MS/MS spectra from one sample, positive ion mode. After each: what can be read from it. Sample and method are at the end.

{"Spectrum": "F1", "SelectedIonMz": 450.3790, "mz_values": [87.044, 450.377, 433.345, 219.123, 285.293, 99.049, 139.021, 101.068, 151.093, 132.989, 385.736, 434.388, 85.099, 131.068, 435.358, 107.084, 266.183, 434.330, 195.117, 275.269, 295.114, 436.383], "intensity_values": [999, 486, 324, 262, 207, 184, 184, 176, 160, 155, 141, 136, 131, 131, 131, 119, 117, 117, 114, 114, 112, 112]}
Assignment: Not annotated. Eluted at 8.2 min.

{"Spectrum": "F2", "SelectedIonMz": 450.2692, "Charge": "1+", "mz_values": [245.138, 227.128, 415.232, 189.112, 397.230, 416.234, 246.141, 171.101, 125.096, 233.885, 228.130, 450.272, 299.140, 124.851, 399.240, 139.047, 351.222, 189.135, 415.323, 153.091, 247.147, 390.208], "intensity_values": [999, 758, 600, 311, 216, 206, 173, 125, 121, 65, 65, 63, 61, 57, 51, 50, 50, 49, 48, 47, 47, 46], "ion": ["C12H21O5+", "C12H19O4+", "C21H35O8+", "C9H17O4+", "", "", "", "C9H15O3+", "C8H13O+", "", "", "precursor", "", "", "", "", "", "", "", "C9H13O2+", "C19H19+", ""]}
Assignment: The ion is C21H40NO9+. Class: Glycerolipids. Confidence 1.00. Eluted at 4.4 min.

{"Spectrum": "F3", "SelectedIonMz": 283.2635, "Charge": "1+", "mz_values": [265.253, 247.243, 125.096, 283.263, 135.118, 153.126, 167.145, 199.169, 99.119, 163.146, 85.100, 177.162, 171.140, 157.121, 139.110, 97.101, 266.262, 111.117, 129.093, 123.115, 143.108, 248.249], "intensity_values": [999, 624, 379, 317, 271, 265, 255, 253, 249, 243, 241, 193, 186, 183, 180, 177, 174, 165, 163, 159, 156, 155], "ion": ["C18H33O+", "C18H31+", "C8H13O+", "precursor", "", "C10H17O+", "", "C12H23O2+", "", "", "C6H13+", "", "", "C9H17O2+", "C9H15O+", "C7H13+", "", "C8H15+", "", "", "C8H15O2+", ""]}
Assignment: Likely formula C18H34O2 ([M+H]+, ion C18H35O2+). Confidence 0.93. Eluted at 8.0 min.

{"Spectrum": "F4", "SelectedIonMz": 421.3535, "Charge": "1+", "mz_values": [239.150, 421.351, 133.087, 89.059, 177.110, 271.265, 240.152, 85.101, 195.124, 377.331, 183.209, 255.228, 134.089, 151.095, 141.162, 125.137, 114.138, 91.075, 272.270, 177.149, 183.229, 143.087], "intensity_values": [999, 965, 917, 839, 339, 235, 201, 141, 121, 117, 114, 108, 106, 102, 101, 91, 84, 80, 80, 75, 74, 73], "ion": ["C10H23O6+", "precursor", "", "", "", "", "", "C6H13+", "C8H19O5+", "", "C13H27+", "", "", "C6H15O4+", "C10H21+", "", "", "C4H11O2+", "", "C9H21O3+", "", "C11H11+"]}
Assignment: The ion is C23H49O6+. Class: Organooxygen compounds. Confidence 0.99. Eluted at 7.2 min.

{"Spectrum": "F5", "SelectedIonMz": 350.3267, "Charge": "1+", "mz_values": [151.097, 333.301, 89.059, 334.307, 152.100, 107.072, 183.210, 127.149, 153.099, 107.088, 161.131, 185.138, 270.043, 313.279, 347.180, 113.131, 216.184, 133.086, 85.099, 194.978, 216.918, 344.939], "intensity_values": [999, 486, 227, 107, 104, 99, 66, 58, 57, 55, 55, 52, 52, 52, 52, 49, 49, 48, 46, 46, 38, 37], "ion": ["C6H15O4+", "C19H41O4+", "", "", "", "", "C13H27+", "C9H19+", "", "", "C12H17+", "", "", "", "", "C8H17+", "", "", "", "", "", ""]}
Assignment: Likely formula C19H40O4 ([M+NH4]+, ion C19H44NO4+). Confidence 0.93. Eluted at 7.3 min.
Chance of each structure for C19H40O4 [M+NH4]+: 2-[2-(2-tridecoxyethoxy)ethoxy]ethanol, CCCCCCCCCCCCCOCCOCCOCCO: 50% | none of these: 50%

{"Spectrum": "F6", "SelectedIonMz": 149.0602, "Charge": "1+", "mz_values": [149.060, 105.033, 106.036, 130.123, 118.006, 130.089, 133.880, 116.976, 93.070, 94.087, 107.950, 92.121, 105.124], "intensity_values": [999, 191, 21, 18, 17, 17, 16, 15, 14, 14, 13, 13, 8], "ion": ["precursor", "C7H5O+", "", "", "", "", "", "", "C7H9+", "", "", "", ""]}
Assignment: Likely formula C9H8O2 ([M+H]+, ion C9H9O2+). Confidence 0.91. Eluted at 5.6 min.
Chance of each structure for C9H8O2 [M+H]+: Cinnamic acid, O=C(O)C=Cc1ccccc1: 22% | Vinyl benzoate, C=COC(=O)c1ccccc1: 15% | none of these: 63%

{"Spectrum": "F7", "SelectedIonMz": 155.1063, "Charge": "1+", "mz_values": [155.107, 109.101, 95.084, 119.086, 85.028, 137.095, 145.063, 113.038, 120.088, 150.066, 110.073, 91.054, 109.027, 93.068, 99.043, 113.059, 127.111, 110.103, 113.097, 96.088], "intensity_values": [999, 679, 596, 403, 271, 245, 204, 188, 175, 175, 170, 165, 163, 137, 134, 119, 106, 93, 54, 31], "ion": ["precursor", "C8H13+", "", "C9H11+", "C4H5O2+", "C9H13O+", "", "", "", "", "", "C7H7+", "", "", "C5H7O2+", "C6H9O2+", "C8H15O+", "", "C7H13O+", ""]}
Assignment: Likely formula C9H14O2 ([M+H]+, ion C9H15O2+). Class: Lactones. Confidence 0.94. Eluted at 3.7 min.
Chance of each structure for C9H14O2 [M+H]+: Octahydrocoumarin, trans-(-)-, O=C1CCC2CCCCC2O1: 33% | 5-pent-1-enyloxolan-2-one, CCCC=CC1CCC(=O)O1: 18% | 5-(3-methylbut-1-enyl)oxolan-2-one, CC(C)C=CC1CCC(=O)O1: 5% | 5-(2,2-dimethylcyclopropyl)oxolan-2-one, CC1(C)CC1C1CCC(=O)O1: 3% | none of these: 41%

{"Spectrum": "F8", "SelectedIonMz": 552.4838, "Charge": "1+", "mz_values": [535.458, 552.483, 133.086, 536.464, 177.112, 89.058, 173.153, 537.466, 283.173, 342.344, 535.525, 117.090, 221.136, 208.918, 239.156, 298.278, 190.906, 298.347, 134.092, 91.079, 550.624, 438.778], "intensity_values": [999, 628, 236, 232, 140, 114, 95, 86, 83, 82, 77, 74, 56, 50, 50, 49, 48, 48, 48, 45, 45, 44], "ion": ["C30H63O7+", "precursor", "", "", "", "", "C10H21O2+", "", "C12H27O7+", "", "", "C6H13O2+", "", "", "", "", "", "C20H44N+", "", "", "", ""]}
Assignment: Likely formula C30H62O7 ([M+NH4]+, ion C30H66NO7+). Confidence 0.92. Eluted at 8.9 min.
Chance of each structure for C30H62O7 [M+NH4]+: CCCCCCCCCCCCCCCCCCOCCOCCOCCOCCOCCOCCO: 49% | none of these: 51%

{"Spectrum": "F9", "SelectedIonMz": 239.1284, "Charge": "1+", "mz_values": [163.076, 105.034, 117.090, 117.059, 161.094, 212.091, 163.110, 196.121, 206.114, 181.943, 123.080, 221.149, 234.040, 106.040, 224.094, 164.079, 99.077, 123.051, 205.105, 221.116, 118.097, 163.164], "intensity_values": [999, 374, 268, 160, 150, 142, 134, 124, 120, 118, 114, 106, 102, 100, 98, 94, 90, 80, 72, 72, 70, 62], "ion": ["C10H11O2+", "C7H5O+", "C6H13O2+", "", "", "", "", "", "", "", "C8H11O+", "", "", "", "", "", "", "", "", "C13H17O3+", "", ""]}
Assignment: Likely formula C13H18O4 ([M+H]+, ion C13H19O4+). Confidence 0.92. Eluted at 4.3 min.
Chance of each structure for C13H18O4 [M+H]+: 1-(2-hydroxypropoxy)propan-2-yl benzoate, CC(O)COCC(C)OC(=O)c1ccccc1: 38% | 1-(1-hydroxypropan-2-yloxy)propan-2-yl benzoate, CC(CO)OCC(C)OC(=O)c1ccccc1: 9% | none of these: 53%

{"Spectrum": "F10", "SelectedIonMz": 279.1596, "Charge": "1+", "mz_values": [149.024, 205.091, 97.106, 243.210, 189.163, 275.207, 173.132, 261.236, 93.032, 169.114, 204.053, 261.199, 211.165, 167.035, 103.056, 113.059, 133.095, 277.182, 165.120, 194.984, 123.117, 121.031], "intensity_values": [999, 126, 98, 98, 97, 95, 94, 90, 88, 88, 88, 84, 82, 81, 79, 78, 78, 76, 73, 72, 70, 69], "ion": ["C8H5O3+", "", "", "", "C14H21+", "", "C13H17+", "", "", "", "", "", "", "C8H7O4+", "", "C6H9O2+", "", "", "", "", "C9H15+", ""]}
Assignment: Likely formula C16H22O4 ([M+H]+, ion C16H23O4+). Confidence 0.90. Eluted at 6.5 min.
Chance of each structure for C16H22O4 [M+H]+: Diisobutyl phthalate, CC(C)COC(=O)c1ccccc1C(=O)OCC(C)C: 5% | Dibutyl phthalate, CCCCOC(=O)c1ccccc1C(=O)OCCCC: 4% | Octyl hydrogen phthalate, CCCCCCCCOC(=O)c1ccccc1C(=O)O: 4% | 2-(2-methylheptoxycarbonyl)benzoic acid, CCCCCC(C)COC(=O)c1ccccc1C(=O)O: 3% | none of these: 84%

{"Spectrum": "F11", "SelectedIonMz": 600.4685, "Charge": "1+", "mz_values": [600.467, 583.442, 89.058, 257.246, 133.084, 177.113, 169.196, 301.271, 161.119, 111.119, 134.090, 135.095, 107.047, 579.408, 415.253, 495.387, 113.131, 109.101, 221.146, 597.457, 87.042, 131.073], "intensity_values": [999, 291, 164, 150, 129, 95, 89, 73, 62, 59, 57, 56, 53, 53, 52, 51, 48, 47, 47, 46, 44, 44], "ion": ["", "C30H63O10+", "C4H9O2+", "C16H33O2+", "", "C8H17O4+", "C12H25+", "C18H37O3+", "", "", "", "", "", "", "C18H39O10+", "C26H55O8+", "C8H17+", "C8H13+", "", "", "C4H7O2+", ""]}
Assignment: The ion is C30H66NO10+. Confidence 1.00. Eluted at 6.8 min.

{"Spectrum": "F12", "SelectedIonMz": 479.3938, "Charge": "1+", "mz_values": [133.085, 479.394, 177.113, 283.177, 89.058, 285.279, 85.098, 134.091, 329.304, 391.350, 284.182, 240.159, 173.045, 392.351, 131.079, 114.135, 111.117, 221.137, 383.113, 97.099, 197.227, 435.373], "intensity_values": [999, 755, 567, 428, 358, 269, 229, 169, 137, 101, 92, 86, 84, 84, 80, 79, 78, 74, 74, 72, 72, 72], "ion": ["", "precursor", "", "C12H27O7+", "", "C18H37O2+", "", "", "C20H41O3+", "", "", "", "", "", "", "", "C8H15+", "", "", "", "C14H29+", ""]}
Assignment: Likely formula C26H54O7 ([M+H]+, ion C26H55O7+). Confidence 0.94. Eluted at 7.6 min.
Chance of each structure for C26H54O7 [M+H]+: 3,6,9,12,15,18-Hexaoxadotriacontan-1-ol, CCCCCCCCCCCCCCOCCOCCOCCOCCOCCOCCO: 47% | none of these: 53%

{"Spectrum": "F13", "SelectedIonMz": 422.3838, "Charge": "1+", "mz_values": [195.124, 405.357, 406.357, 177.111, 133.088, 89.059, 151.096, 196.125, 113.133, 407.363, 422.384, 141.165, 374.092, 85.101, 169.194, 98.104, 404.996, 216.920, 387.280, 229.167, 115.110, 379.324], "intensity_values": [999, 668, 252, 192, 182, 169, 118, 96, 70, 70, 69, 66, 52, 52, 50, 50, 49, 42, 42, 42, 40, 40], "ion": ["C8H19O5+", "C23H49O5+", "", "", "", "", "C6H15O4+", "", "C8H17+", "", "precursor", "C10H21+", "", "C6H13+", "C12H25+", "", "", "", "", "", "C7H15O+", ""]}
Assignment: Likely formula C23H48O5 ([M+NH4]+, ion C23H52NO5+). Class: Organooxygen compounds. Confidence 0.94. Eluted at 7.9 min.
Chance of each structure for C23H48O5 [M+NH4]+: 2-[2-[2-(2-pentadecoxyethoxy)ethoxy]ethoxy]ethanol, CCCCCCCCCCCCCCCOCCOCCOCCOCCO: 46% | CC(C)CCCC(C)CCCC(C)CCOCCOCCOCCOCCO: 3% | none of these: 51%

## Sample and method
Species: Homo sapiens
Mass spectrometer: maXis
Study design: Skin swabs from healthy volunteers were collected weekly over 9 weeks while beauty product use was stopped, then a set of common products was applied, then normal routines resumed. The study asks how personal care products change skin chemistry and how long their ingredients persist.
Treatment: common beauty products applied
Material: skin swab, Arm
Clinical group: healthy
Time: week 6.5
Method: C18 positive ESI, maXis Q-TOF
Title: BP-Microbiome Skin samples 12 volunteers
